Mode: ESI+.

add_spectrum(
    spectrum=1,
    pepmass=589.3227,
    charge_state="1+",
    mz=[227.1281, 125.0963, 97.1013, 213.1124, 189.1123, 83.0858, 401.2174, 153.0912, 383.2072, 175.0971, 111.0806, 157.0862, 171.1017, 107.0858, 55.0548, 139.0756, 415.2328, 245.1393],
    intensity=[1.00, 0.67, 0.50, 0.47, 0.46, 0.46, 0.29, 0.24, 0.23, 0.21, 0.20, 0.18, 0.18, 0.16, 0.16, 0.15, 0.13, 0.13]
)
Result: The ion is C29H49O12+. Class: Glycerolipids. It comes off at 4.6 min.
Peak formulas, by exact mass: 55.0548 C4H7+ | 83.0858 C6H11+ | 97.1013 C7H13+ | 107.0858 C8H11+ | 111.0806 C7H11O+ | 125.0963 C8H13O+ | 139.0756 C8H11O2+ | 153.0912 C9H13O2+ | 157.0862 C8H13O3+ | 171.1017 C9H15O3+ | 175.0971 C8H15O4+ | 189.1123 C9H17O4+ | 213.1124 C11H17O4+ | 227.1281 C12H19O4+ | 245.1393 C12H21O5+ | 383.2072 C20H31O7+ | 401.2174 C20H33O8+ | 415.2328 C21H35O8+

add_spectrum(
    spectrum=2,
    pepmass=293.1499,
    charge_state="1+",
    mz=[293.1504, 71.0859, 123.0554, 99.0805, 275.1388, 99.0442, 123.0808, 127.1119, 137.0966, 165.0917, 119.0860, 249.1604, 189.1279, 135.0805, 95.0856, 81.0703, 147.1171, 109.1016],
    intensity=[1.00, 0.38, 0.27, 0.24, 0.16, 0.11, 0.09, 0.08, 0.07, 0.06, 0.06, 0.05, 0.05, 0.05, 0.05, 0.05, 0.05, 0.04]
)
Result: Best ion formula, uncertain: C15H21N2O4+. It comes off at 2.5 min.
Peak formulas, by exact mass: 71.0859 C5H11+ | 81.0703 C6H9+ | 95.0856 C7H11+ | 99.0442 C5H7O2+ | 99.0805 C6H11O+ | 109.1016 C8H13+ | 119.0860 C9H11+ | 123.0554 C6H7N2O+ | 123.0808 C8H11O+ | 127.1119 C8H15O+ | 135.0805 C9H11O+ | 137.0966 C9H13O+ | 147.1171 C11H15+ | 165.0917 C10H13O2+ | 189.1279 C13H17O+ | 249.1604 C14H21N2O2+ loss of CO2 | 275.1388 C15H19N2O3+ loss of H2O | 293.1504 C15H21N2O4+ (precursor)

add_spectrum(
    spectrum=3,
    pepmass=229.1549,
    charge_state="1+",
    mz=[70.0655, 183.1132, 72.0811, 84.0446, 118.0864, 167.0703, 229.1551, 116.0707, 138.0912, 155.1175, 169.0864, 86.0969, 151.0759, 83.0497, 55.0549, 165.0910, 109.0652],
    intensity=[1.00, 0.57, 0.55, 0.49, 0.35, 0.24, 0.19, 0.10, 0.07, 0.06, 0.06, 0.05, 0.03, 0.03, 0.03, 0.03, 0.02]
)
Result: C11H21N2O3+; most likely C11H20N2O3 as [M+H]+. No structure assigned. Class: Carboxylic acids and derivatives. It comes off at 0.6 min.
Peak formulas, by exact mass: 70.0655 C4H8N+ | 72.0811 C4H10N+ | 84.0446 C4H6NO+ | 86.0969 C5H12N+ | 116.0707 C5H10NO2+ | 118.0864 C5H12NO2+ | 138.0912 C8H12NO+ loss of C3H9NO2 | 155.1175 C8H15N2O+ loss of C3H6O2 | 169.0864 C9H13O3+ loss of C2H8N2 | 183.1132 C9H15N2O2+ loss of C2H6O | 229.1551 C11H21N2O3+ (precursor)

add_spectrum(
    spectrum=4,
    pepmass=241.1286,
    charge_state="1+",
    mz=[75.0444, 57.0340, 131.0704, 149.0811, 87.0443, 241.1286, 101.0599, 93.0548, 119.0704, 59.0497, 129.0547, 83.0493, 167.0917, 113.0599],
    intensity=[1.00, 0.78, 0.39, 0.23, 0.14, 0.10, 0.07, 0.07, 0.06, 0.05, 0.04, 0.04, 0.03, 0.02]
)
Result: C9H21O7+; most likely C9H20O7 as [M+H]+. No structure assigned. It comes off at 0.3 min.
Possible structures for C9H20O7 [M+H]+ (probability): OCC(O)COCC(O)COCC(O)CO, p=0.24 | OCC(O)COCC(CO)OCC(O)CO, p=0.05 | OCC(O)COCC(O)COC(CO)CO, p=0.05 | OCC(CO)OCC(O)COC(CO)CO, p=0.04 | OCC(CO)OCC(CO)OC(CO)CO, p=0.03 | something else, p=0.59
Peak formulas, by exact mass: 57.0340 C3H5O+ | 59.0497 C3H7O+ | 75.0444 C3H7O2+ | 87.0443 C4H7O2+ | 93.0548 C3H9O3+ | 101.0599 C5H9O2+ | 119.0704 C5H11O3+ | 131.0704 C6H11O3+ | 149.0811 C6H13O4+ loss of C3H8O3 | 241.1286 C9H21O7+ (precursor)

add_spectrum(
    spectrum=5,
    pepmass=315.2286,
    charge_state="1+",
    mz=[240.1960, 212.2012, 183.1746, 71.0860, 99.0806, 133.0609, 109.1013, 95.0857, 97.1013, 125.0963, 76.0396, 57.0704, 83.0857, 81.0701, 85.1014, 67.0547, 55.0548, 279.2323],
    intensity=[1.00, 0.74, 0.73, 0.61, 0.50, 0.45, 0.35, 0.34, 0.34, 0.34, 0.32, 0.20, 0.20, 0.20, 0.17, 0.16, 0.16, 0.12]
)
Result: C16H31N2O4+; most likely C16H30N2O4 as [M+H]+. No structure assigned. It comes off at 4.6 min.
Possible structures for C16H30N2O4 [M+H]+ (probability): 2-[[2-(dodecanoylamino)acetyl]amino]acetic acid, CCCCCCCCCCCC(=O)NCC(=O)NCC(=O)O, p=0.44 | something else, p=0.56
Peak formulas, by exact mass: 55.0548 C4H7+ | 57.0704 C4H9+ | 67.0547 C5H7+ | 71.0860 C5H11+ | 76.0396 C2H6NO2+ | 81.0701 C6H9+ | 83.0857 C6H11+ | 85.1014 C6H13+ | 95.0857 C7H11+ | 97.1013 C7H13+ | 99.0806 C6H11O+ | 109.1013 C8H13+ | 125.0963 C8H13O+ | 133.0609 C4H9N2O3+ | 183.1746 C12H23O+ | 212.2012 C13H26NO+ | 240.1960 C14H26NO2+ loss of C2H5NO2

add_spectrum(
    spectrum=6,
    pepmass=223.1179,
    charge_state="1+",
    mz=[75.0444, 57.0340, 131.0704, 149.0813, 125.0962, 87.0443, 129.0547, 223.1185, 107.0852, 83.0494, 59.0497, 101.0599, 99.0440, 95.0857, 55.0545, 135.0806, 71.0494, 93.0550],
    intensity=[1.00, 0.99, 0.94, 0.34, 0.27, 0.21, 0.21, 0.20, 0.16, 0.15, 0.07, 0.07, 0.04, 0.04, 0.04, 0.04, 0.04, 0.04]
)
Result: C9H19O6+; most likely C9H18O6 as [M+H]+. No structure assigned. It comes off at 0.4 min.
Possible structures for C9H18O6 [M+H]+ (probability): OCC(O)COCC1COC(CO)CO1, p=0.16 | OCC(O)COCC(O)COCC1CO1 (in silico), p=0.07 | 3-[3-hydroxy-2-(oxiran-2-ylmethoxy)propoxy]propane-1,2-diol, OCC(O)COCC(CO)OCC1CO1, p=0.07 | OCC(O)COCC1COCC(CO)O1, p=0.04 | something else, p=0.66
Peak formulas, by exact mass: 57.0340 C3H5O+ | 59.0497 C3H7O+ | 75.0444 C3H7O2+ | 83.0494 C5H7O+ | 87.0443 C4H7O2+ | 99.0440 C5H7O2+ | 101.0599 C5H9O2+ | 107.0852 C8H11+ | 125.0962 C8H13O+ loss of CH6O5 | 129.0547 C6H9O3+ loss of C3H10O3 | 131.0704 C6H11O3+ loss of C3H8O3 | 149.0813 C6H13O4+ loss of C3H6O2 | 223.1185 C9H19O6+ (precursor)

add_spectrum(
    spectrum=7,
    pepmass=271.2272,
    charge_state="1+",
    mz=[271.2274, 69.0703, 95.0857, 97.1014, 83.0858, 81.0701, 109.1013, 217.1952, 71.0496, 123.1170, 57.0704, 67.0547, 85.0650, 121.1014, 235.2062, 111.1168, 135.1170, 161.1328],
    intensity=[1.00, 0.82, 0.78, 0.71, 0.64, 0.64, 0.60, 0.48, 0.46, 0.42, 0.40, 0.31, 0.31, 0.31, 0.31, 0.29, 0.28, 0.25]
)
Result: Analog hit: FA 16:1 | [M+H-H2O]+ | delta +34.0055 | +H2O2. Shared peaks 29, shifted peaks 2. That gives C16H31O3+. Reads as two hydroxyls across a double bond. The formula is firmer than the structure. It comes off at 5.3 min.
Peak formulas, by exact mass: 57.0704 C4H9+ | 67.0547 C5H7+ | 69.0703 C5H9+ | 71.0496 C4H7O+ | 81.0701 C6H9+ | 83.0858 C6H11+ | 85.0650 C5H9O+ | 95.0857 C7H11+ | 97.1014 C7H13+ | 109.1013 C8H13+ | 111.1168 C8H15+ | 121.1014 C9H13+ | 123.1170 C9H15+ | 135.1170 C10H15+ | 271.2274 C16H31O3+ (precursor)

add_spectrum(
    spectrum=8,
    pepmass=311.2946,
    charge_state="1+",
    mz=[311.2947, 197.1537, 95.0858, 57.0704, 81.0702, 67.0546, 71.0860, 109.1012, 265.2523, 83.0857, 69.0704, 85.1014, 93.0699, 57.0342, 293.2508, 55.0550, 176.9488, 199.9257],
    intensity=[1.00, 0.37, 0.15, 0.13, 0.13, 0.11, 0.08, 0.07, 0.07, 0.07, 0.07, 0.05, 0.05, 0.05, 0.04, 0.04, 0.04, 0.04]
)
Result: The ion is C20H39O2+. It comes off at 6.0 min.
Peak formulas, by exact mass: 55.0550 C4H7+ | 57.0342 C3H5O+ | 57.0704 C4H9+ | 67.0546 C5H7+ | 69.0704 C5H9+ | 71.0860 C5H11+ | 81.0702 C6H9+ | 83.0857 C6H11+ | 85.1014 C6H13+ | 93.0699 C7H9+ | 95.0858 C7H11+ | 109.1012 C8H13+ | 197.1537 C12H21O2+ | 265.2523 C18H33O+ loss of C2H6O | 311.2947 C20H39O2+ (precursor)

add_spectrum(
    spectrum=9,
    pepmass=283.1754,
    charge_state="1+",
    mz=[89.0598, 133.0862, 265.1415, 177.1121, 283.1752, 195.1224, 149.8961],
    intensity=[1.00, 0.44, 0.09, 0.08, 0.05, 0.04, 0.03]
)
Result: The ion is C12H27O7+. It comes off at 1.2 min.
Peak formulas, by exact mass: 89.0598 C4H9O2+ | 133.0862 C6H13O3+ | 177.1121 C8H17O4+ | 283.1752 C12H27O7+ (precursor)

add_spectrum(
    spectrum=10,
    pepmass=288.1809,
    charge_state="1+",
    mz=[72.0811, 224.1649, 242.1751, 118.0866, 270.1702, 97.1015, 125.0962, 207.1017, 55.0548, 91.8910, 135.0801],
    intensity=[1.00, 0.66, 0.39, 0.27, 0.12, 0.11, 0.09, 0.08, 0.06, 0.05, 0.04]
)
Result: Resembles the [M+H]+ spectrum of 3-hydroxynonanoyl valine (CCCCCCC(O)CC(=O)NC(C(=O)O)C(C)C, m/z 274.2013); the precursor differs by +O -H2. (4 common, 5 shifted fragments) So [M+H]+ of C14H25NO5. Suggests CH2 oxidized to a carbonyl. The scaffold is a hypothesis. It comes off at 3.2 min.
Peak formulas, by exact mass: 55.0548 C4H7+ | 72.0811 C4H10N+ | 97.1015 C7H13+ | 118.0866 C5H12NO2+ | 125.0962 C8H13O+ | 135.0801 C9H11O+ | 224.1649 C13H22NO2+ loss of CH2O2 + H2O | 242.1751 C13H24NO3+ loss of CH2O2 | 270.1702 C14H24NO4+ loss of H2O

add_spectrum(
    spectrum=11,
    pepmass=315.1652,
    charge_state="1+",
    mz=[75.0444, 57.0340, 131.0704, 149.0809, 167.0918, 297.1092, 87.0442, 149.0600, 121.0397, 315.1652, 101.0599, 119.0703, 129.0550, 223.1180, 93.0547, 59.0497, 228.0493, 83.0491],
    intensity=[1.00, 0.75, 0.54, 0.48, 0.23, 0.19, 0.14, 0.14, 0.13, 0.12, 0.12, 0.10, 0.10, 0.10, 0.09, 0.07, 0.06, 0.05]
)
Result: C12H27O9+; most likely C12H26O9 as [M+H]+. No structure assigned. Class: Glycerolipids. It comes off at 0.4 min.
Possible structures for C12H26O9 [M+H]+ (probability): OCC(O)COCC(O)COCC(O)COCC(O)CO, p=0.24 | OCC(O)COCC(O)COCC(CO)OCC(O)CO, p=0.12 | 3-[2,3-bis(2,3-dihydroxypropoxy)propoxy]propane-1,2-diol, OCC(O)COCC(COCC(O)CO)OCC(O)CO, p=0.11 | OCC(O)COC(CO)COCC(CO)OCC(O)CO, p=0.04 | something else, p=0.49
Peak formulas, by exact mass: 57.0340 C3H5O+ | 59.0497 C3H7O+ | 75.0444 C3H7O2+ | 83.0491 C5H7O+ | 87.0442 C4H7O2+ | 93.0547 C3H9O3+ | 101.0599 C5H9O2+ | 119.0703 C5H11O3+ | 129.0550 C6H9O3+ | 131.0704 C6H11O3+ | 149.0600 C9H9O2+ | 149.0809 C6H13O4+ | 167.0918 C6H15O5+ | 223.1180 C9H19O6+ loss of C3H8O3 | 315.1652 C12H27O9+ (precursor)

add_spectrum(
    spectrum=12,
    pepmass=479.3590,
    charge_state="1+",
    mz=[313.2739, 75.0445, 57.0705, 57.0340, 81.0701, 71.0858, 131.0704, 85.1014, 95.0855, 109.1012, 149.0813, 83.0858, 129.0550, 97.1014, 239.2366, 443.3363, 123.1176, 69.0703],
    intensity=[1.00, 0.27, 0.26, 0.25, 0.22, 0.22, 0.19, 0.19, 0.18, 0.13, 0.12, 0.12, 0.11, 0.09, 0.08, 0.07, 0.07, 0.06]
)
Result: C25H51O8+; most likely C25H50O8 as [M+H]+. No structure assigned. It comes off at 5.8 min.
Possible structures for C25H50O8 [M+H]+ (probability): CCCCCCCCCCCCCCCC(=O)OCC(O)COCC(O)COCC(O)CO (in silico), p=0.11 | 1,3-bis(2,3-dihydroxypropoxy)propan-2-yl hexadecanoate, CCCCCCCCCCCCCCCC(=O)OC(COCC(O)CO)COCC(O)CO, p=0.07 | 1,1-bis(2,3-dihydroxypropoxy)propan-2-yl hexadecanoate, CCCCCCCCCCCCCCCC(=O)OC(C)C(OCC(O)CO)OCC(O)CO, p=0.06 | something else, p=0.76
Peak formulas, by exact mass: 57.0340 C3H5O+ | 57.0705 C4H9+ | 69.0703 C5H9+ | 71.0858 C5H11+ | 75.0445 C3H7O2+ | 81.0701 C6H9+ | 83.0858 C6H11+ | 85.1014 C6H13+ | 95.0855 C7H11+ | 97.1014 C7H13+ | 109.1012 C8H13+ | 123.1176 C9H15+ | 129.0550 C6H9O3+ | 131.0704 C6H11O3+ | 149.0813 C6H13O4+ | 239.2366 C16H31O+ | 313.2739 C19H37O3+ | 443.3363 C25H47O6+ loss of 2 H2O

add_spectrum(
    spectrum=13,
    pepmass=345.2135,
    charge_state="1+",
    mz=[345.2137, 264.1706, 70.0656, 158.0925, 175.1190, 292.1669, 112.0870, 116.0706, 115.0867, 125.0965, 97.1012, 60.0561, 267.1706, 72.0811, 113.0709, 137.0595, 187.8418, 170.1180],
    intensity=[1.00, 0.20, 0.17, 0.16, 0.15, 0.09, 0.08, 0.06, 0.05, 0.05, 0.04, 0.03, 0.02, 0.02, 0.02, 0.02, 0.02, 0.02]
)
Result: C15H29N4O5+; most likely C15H28N4O5 as [M+H]+. No structure assigned. It comes off at 2.3 min.
Possible structures for C15H28N4O5 [M+H]+ (probability): N=C(N)NCCCC(NC(=O)CCCCCCCC(=O)O)C(=O)O (in silico), p=0.18 | something else, p=0.82
Peak formulas, by exact mass: 70.0656 C4H8N+ | 72.0811 C4H10N+ | 97.1012 C7H13+ | 112.0870 C5H10N3+ | 113.0709 C5H9N2O+ | 115.0867 C5H11N2O+ | 116.0706 C5H10NO2+ | 125.0965 C8H13O+ | 137.0595 C8H9O2+ | 158.0925 C6H12N3O2+ | 170.1180 C9H16NO2+ | 175.1190 C6H15N4O2+ | 264.1706 C14H22N3O2+ loss of CH7NO3 | 267.1706 C14H23N2O3+ loss of CH6N2O2 | 292.1669 C15H22N3O3+ loss of 2 H2O + NH3 | 345.2137 C15H29N4O5+ (precursor)

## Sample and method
Sample origin: Homo sapiens
MS platform: Q Exactive
Study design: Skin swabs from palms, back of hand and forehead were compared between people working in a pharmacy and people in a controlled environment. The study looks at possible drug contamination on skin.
Sample: material: skin swab
Data set: Pharm vs Control Skin study
